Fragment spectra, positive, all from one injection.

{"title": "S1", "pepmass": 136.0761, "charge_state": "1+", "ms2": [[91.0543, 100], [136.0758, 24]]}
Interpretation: Ion formula C8H10NO+; adduct and structure open. Class: Benzene and substituted derivatives. Retention 255 s.
Assigned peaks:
  91.0543 C7H7+ (CH3NO lost)

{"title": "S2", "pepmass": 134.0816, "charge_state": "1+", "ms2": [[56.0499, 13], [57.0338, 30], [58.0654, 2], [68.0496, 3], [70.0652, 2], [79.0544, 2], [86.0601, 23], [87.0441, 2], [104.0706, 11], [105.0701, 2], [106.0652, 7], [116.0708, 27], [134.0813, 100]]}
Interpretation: Likely formula C5H11NO3 ([M+H]+, ion C5H12NO3+). Retention 256 s.
Structure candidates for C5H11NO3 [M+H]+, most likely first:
  [4-(hydroxymethyl)-1,3-oxazolidin-4-yl]methanol, OCC1(CO)COCN1: 30%
  6-amino-1,3-dioxepan-5-ol, NC1COCOCC1O: 5%
  other: 65%
Assigned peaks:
  134.0813 precursor
  116.0708 C5H10NO2+ (H2O lost)
  104.0706 C4H10NO2+ (CH2O lost)
  87.0441 C4H7O2+ (CH5NO lost)
  86.0601 C4H8NO+ (CH4O2 lost)
  70.0652 C4H8N+ (CH2O2 + H2O lost)
  68.0496 C4H6N+ (CH6O3 lost)
  58.0654 C3H8N+ (C2H4O3 lost)
  57.0338 C3H5O+ (C2H7NO2 lost)
  56.0499 C3H6N+ (C2H6O3 lost)

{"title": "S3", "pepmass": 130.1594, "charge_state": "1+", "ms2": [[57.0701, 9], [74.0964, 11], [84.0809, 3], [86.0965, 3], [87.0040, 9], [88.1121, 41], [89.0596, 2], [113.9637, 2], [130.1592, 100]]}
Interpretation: Ion formula C8H20N+; adduct and structure open. Class: Organonitrogen compounds. Retention 256 s.
Assigned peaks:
  130.1592 precursor
  88.1121 C5H14N+ (C3H6 lost)
  86.0965 C5H12N+ (C3H8 lost)
  74.0964 C4H12N+ (C4H8 lost)
  57.0701 C4H9+ (C4H11N lost)

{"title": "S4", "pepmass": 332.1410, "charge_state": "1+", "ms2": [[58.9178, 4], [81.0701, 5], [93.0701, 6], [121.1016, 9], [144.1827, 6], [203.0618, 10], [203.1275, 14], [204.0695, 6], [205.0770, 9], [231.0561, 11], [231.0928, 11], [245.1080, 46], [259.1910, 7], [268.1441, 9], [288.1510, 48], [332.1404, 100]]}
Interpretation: Likely formula C17H18FN3O3 ([M+H]+, ion C17H19FN3O3+). Class: Quinolines and derivatives. Retention 256 s.
Assigned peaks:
  332.1404 precursor
  288.1510 C16H19FN3O+ (CO2 lost)
  268.1441 C16H18N3O+ (CHFO2 lost)
  231.0561 C12H8FN2O2+
  204.0695 C11H9FN2O+•
  203.0618 C11H8FN2O+
  93.0701 C7H9+
  81.0701 C6H9+

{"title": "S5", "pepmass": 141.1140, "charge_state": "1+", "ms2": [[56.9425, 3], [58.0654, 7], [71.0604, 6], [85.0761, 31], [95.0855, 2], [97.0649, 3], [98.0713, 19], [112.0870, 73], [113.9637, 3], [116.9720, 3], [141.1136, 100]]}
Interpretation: Putatively Methenamine (C6H12N4, [M+H]+): C1N2CN3CN1CN(C2)C3 A positional isomer or stereoisomer could give the same spectrum. Belongs to Organoheterocyclic compounds / Triazinanes. Retention 257 s.
Assigned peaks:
  141.1136 precursor
  112.0870 C5H10N3+ (CH3N lost)
  98.0713 C4H8N3+ (C2H5N lost)
  85.0761 C4H9N2+ (C2H4N2 lost)
  71.0604 C3H7N2+ (C3H6N2 lost)
  58.0654 C3H8N+ (C3H5N3 lost)

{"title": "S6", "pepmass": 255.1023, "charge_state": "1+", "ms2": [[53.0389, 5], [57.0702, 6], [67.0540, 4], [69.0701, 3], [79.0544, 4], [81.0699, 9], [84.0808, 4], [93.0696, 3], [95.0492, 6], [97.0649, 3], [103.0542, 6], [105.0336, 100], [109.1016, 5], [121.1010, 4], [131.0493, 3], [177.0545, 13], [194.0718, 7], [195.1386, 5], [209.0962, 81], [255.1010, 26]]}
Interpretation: [M+H]+ of Ketoprofen (C16H14O3); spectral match. CC(C(=O)O)c1cccc(C(=O)c2ccccc2)c1. (Benzenoids > Benzene and substituted derivatives). Retention 257 s.
Assigned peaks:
  255.1010 precursor
  209.0962 C15H13O+ (CH2O2 lost)
  177.0545 C10H9O3+ (*C(=O)c1cccc(C(C)C(=O)O)c1)
  131.0493 C9H7O+
  105.0336 C7H5O+ benzoyl
  103.0542 C8H7+
  95.0492 C6H7O+
  93.0696 C7H9+
  79.0544 C6H7+ (*c1ccccc1)
  53.0389 C4H5+

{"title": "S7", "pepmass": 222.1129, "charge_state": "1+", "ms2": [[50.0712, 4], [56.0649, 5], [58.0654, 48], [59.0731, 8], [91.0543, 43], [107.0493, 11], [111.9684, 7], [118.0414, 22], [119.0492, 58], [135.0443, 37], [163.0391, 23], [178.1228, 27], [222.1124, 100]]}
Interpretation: Ion formula C12H16NO3+; adduct and structure open. Retention 258 s.
Assigned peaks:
  222.1124 precursor
  178.1228 C11H16NO+ (CO2 lost)
  163.0391 C9H7O3+ (C3H9N lost)
  135.0443 C8H7O2+ (C4H9NO lost)
  119.0492 C8H7O+
  118.0414 C8H6O+•
  107.0493 C7H7O+
  91.0543 C7H7+
  58.0654 C3H8N+

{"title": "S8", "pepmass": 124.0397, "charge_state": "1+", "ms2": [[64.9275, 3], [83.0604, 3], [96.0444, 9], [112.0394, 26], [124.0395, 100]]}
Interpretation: Likely formula C6H5NO2 ([M+H]+, ion C6H6NO2+). Class: Pyridines and derivatives. Retention 258 s.
Structure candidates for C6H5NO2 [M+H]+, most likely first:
  5-hydroxypyridine-2-carbaldehyde, O=Cc1ccc(O)cn1: 8%
  Isonicotinic acid, O=C(O)c1ccncc1: 5%
  4-oxopyridine-1-carbaldehyde, O=Cn1ccc(=O)cc1: 4%
  other: 83%
Assigned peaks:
  124.0395 precursor
  96.0444 C5H6NO+ (CO lost)

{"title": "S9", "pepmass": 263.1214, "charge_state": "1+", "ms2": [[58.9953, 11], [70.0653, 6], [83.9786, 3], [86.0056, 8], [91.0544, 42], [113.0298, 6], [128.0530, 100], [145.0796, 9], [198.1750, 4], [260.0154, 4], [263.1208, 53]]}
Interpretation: Likely formula C14H18N2OS ([M+H]+, ion C14H19N2OS+). Class: Benzene and substituted derivatives. Retention 259 s.
Structure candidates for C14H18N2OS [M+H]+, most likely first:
  2-phenyl-N-(piperidine-1-carbothioyl)acetamide, O=C(Cc1ccccc1)NC(=S)N1CCCCC1: 6%
  CC(C)C1=NC(NC(=O)Cc2ccccc2)CS1 (in silico): 4%
  other: 90%
Assigned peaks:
  263.1208 precursor
  145.0796 C6H13N2S+
  128.0530 C6H10NS+
  91.0544 C7H7+
  86.0056 C3H4NS+
  70.0653 C4H8N+
  58.9953 C2H3S+

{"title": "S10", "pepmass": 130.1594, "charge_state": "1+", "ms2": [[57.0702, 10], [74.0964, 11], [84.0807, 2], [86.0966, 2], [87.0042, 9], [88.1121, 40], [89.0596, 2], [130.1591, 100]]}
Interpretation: Ion formula C8H20N+; adduct and structure open. Class: Organonitrogen compounds. Retention 259 s.
Assigned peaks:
  130.1591 precursor
  88.1121 C5H14N+ (C3H6 lost)
  86.0966 C5H12N+ (C3H8 lost)
  74.0964 C4H12N+ (C4H8 lost)
  57.0702 C4H9+ (C4H11N lost)

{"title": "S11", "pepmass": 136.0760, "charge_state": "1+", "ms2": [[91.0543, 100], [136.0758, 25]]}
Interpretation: Ion formula C8H10NO+; adduct and structure open. Class: Benzene and substituted derivatives. Retention 259 s.
Assigned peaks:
  91.0543 C7H7+ (CH3NO lost)

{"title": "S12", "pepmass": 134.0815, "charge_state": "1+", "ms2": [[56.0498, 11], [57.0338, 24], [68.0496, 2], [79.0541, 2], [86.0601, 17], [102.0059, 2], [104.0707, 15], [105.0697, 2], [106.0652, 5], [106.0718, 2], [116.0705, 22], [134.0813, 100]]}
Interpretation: Likely formula C5H11NO3 ([M+H]+, ion C5H12NO3+). Retention 259 s.
Structure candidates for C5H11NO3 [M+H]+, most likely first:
  [4-(hydroxymethyl)-1,3-oxazolidin-4-yl]methanol, OCC1(CO)COCN1: 30%
  6-amino-1,3-dioxepan-5-ol, NC1COCOCC1O: 5%
  other: 65%
Assigned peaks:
  134.0813 precursor
  116.0705 C5H10NO2+ (H2O lost)
  104.0707 C4H10NO2+ (CH2O lost)
  86.0601 C4H8NO+ (CH4O2 lost)
  68.0496 C4H6N+ (CH6O3 lost)
  57.0338 C3H5O+ (C2H7NO2 lost)
  56.0498 C3H6N+ (C2H6O3 lost)

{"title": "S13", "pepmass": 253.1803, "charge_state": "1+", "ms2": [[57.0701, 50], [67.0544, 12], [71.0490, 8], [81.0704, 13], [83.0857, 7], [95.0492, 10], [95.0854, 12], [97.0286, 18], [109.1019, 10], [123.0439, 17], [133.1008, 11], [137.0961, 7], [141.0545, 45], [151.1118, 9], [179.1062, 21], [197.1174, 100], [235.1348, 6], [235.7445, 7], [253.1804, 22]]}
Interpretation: Likely formula C15H24O3 ([M+H]+, ion C15H25O3+). Retention 260 s.
Structure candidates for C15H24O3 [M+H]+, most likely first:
  5,7-ditert-butyl-8-oxabicyclo[3.2.1]octane-3,6-dione, CC(C)(C)C1C(=O)C2(C(C)(C)C)CC(=O)CC1O2: 9%
  CC(C)(C)CC(=O)C=CC=CC(=O)OC(C)(C)C (in silico): 4%
  other: 87%
Assigned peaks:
  253.1804 precursor
  197.1174 C11H17O3+ (C4H8 lost)
  179.1062 C11H15O2+ (C4H10O lost)
  151.1118 C10H15O+
  141.0545 C7H9O3+
  137.0961 C9H13O+
  133.1008 C10H13+
  123.0439 C7H7O2+
  109.1019 C8H13+
  97.0286 C5H5O2+
  95.0854 C7H11+
  95.0492 C6H7O+
  83.0857 C6H11+
  81.0704 C6H9+
  71.0490 C4H7O+
  67.0544 C5H7+
  57.0701 C4H9+

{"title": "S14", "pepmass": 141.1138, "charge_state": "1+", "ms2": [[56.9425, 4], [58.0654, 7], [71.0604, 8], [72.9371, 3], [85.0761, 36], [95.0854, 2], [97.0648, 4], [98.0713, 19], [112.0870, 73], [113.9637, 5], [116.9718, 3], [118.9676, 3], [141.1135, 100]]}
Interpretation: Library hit: Methenamine; C6H12N4; [M+H]+; C1N2CN3CN1CN(C2)C3. Class: Organoheterocyclic compounds / Triazinanes. Retention 261 s.
Assigned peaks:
  141.1135 precursor
  112.0870 C5H10N3+ (CH3N lost)
  98.0713 C4H8N3+ (C2H5N lost)
  85.0761 C4H9N2+ (C2H4N2 lost)
  71.0604 C3H7N2+ (C3H6N2 lost)
  58.0654 C3H8N+ (C3H5N3 lost)

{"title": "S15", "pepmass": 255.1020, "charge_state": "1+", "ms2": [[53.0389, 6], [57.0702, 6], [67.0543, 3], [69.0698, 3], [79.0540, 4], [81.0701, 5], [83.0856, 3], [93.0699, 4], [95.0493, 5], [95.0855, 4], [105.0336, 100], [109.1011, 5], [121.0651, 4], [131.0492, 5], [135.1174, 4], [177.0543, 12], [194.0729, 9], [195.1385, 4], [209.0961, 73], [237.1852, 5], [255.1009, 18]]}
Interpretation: C16H14O3, seen as [M+H]+. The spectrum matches Ketoprofen, CC(C(=O)O)c1cccc(C(=O)c2ccccc2)c1 (MSI level 2). Compound class: Benzenoids > Benzene and substituted derivatives. Retention 262 s.
Assigned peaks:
  255.1009 precursor
  209.0961 C15H13O+ (CH2O2 lost)
  177.0543 C10H9O3+ (*C(=O)c1cccc(C(C)C(=O)O)c1)
  131.0492 C9H7O+
  121.0651 C8H9O+
  105.0336 C7H5O+ benzoyl
  95.0493 C6H7O+
  93.0699 C7H9+
  79.0540 C6H7+ (*c1ccccc1)
  53.0389 C4H5+

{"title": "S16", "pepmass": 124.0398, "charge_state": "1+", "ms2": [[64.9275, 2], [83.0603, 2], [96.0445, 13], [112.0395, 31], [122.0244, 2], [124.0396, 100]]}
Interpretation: Likely formula C6H5NO2 ([M+H]+, ion C6H6NO2+). Retention 263 s.
Structure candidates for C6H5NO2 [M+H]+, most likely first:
  2H-pyrano[2,3-d][1,3]oxazole, C1=COC2=NCOC2=C1: 15%
  Isonicotinic acid, O=C(O)c1ccncc1: 5%
  4-oxopyridine-1-carbaldehyde, O=Cn1ccc(=O)cc1: 4%
  other: 76%
Assigned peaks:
  124.0396 precursor
  96.0445 C5H6NO+ (CO lost)

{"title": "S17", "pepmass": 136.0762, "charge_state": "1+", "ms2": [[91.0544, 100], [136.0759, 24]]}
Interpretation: Ion formula C8H10NO+; adduct and structure open. Class: Benzene and substituted derivatives. Retention 263 s.
Assigned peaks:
  91.0544 C7H7+ (CH3NO lost)

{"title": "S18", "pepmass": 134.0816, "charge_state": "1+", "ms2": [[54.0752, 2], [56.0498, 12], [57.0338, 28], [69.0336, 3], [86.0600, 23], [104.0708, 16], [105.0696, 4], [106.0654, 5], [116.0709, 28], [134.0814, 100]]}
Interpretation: Likely formula C5H11NO3 ([M+H]+, ion C5H12NO3+). Retention 263 s.
Structure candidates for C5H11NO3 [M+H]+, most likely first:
  [4-(hydroxymethyl)-1,3-oxazolidin-4-yl]methanol, OCC1(CO)COCN1: 30%
  6-amino-1,3-dioxepan-5-ol, NC1COCOCC1O: 5%
  other: 65%
Assigned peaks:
  134.0814 precursor
  116.0709 C5H10NO2+ (H2O lost)
  104.0708 C4H10NO2+ (CH2O lost)
  86.0600 C4H8NO+ (CH4O2 lost)
  69.0336 C4H5O+ (CH7NO2 lost)
  57.0338 C3H5O+ (C2H7NO2 lost)
  56.0498 C3H6N+ (C2H6O3 lost)

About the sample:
Organism or sample type: Mus musculus
Mass spectrometer: Q Exactive
Strain: C57BL/6J
Method: Q Exactive
Material: feces
Data set: Hyperglycemic Gut Antibiotic Resilience
Tags: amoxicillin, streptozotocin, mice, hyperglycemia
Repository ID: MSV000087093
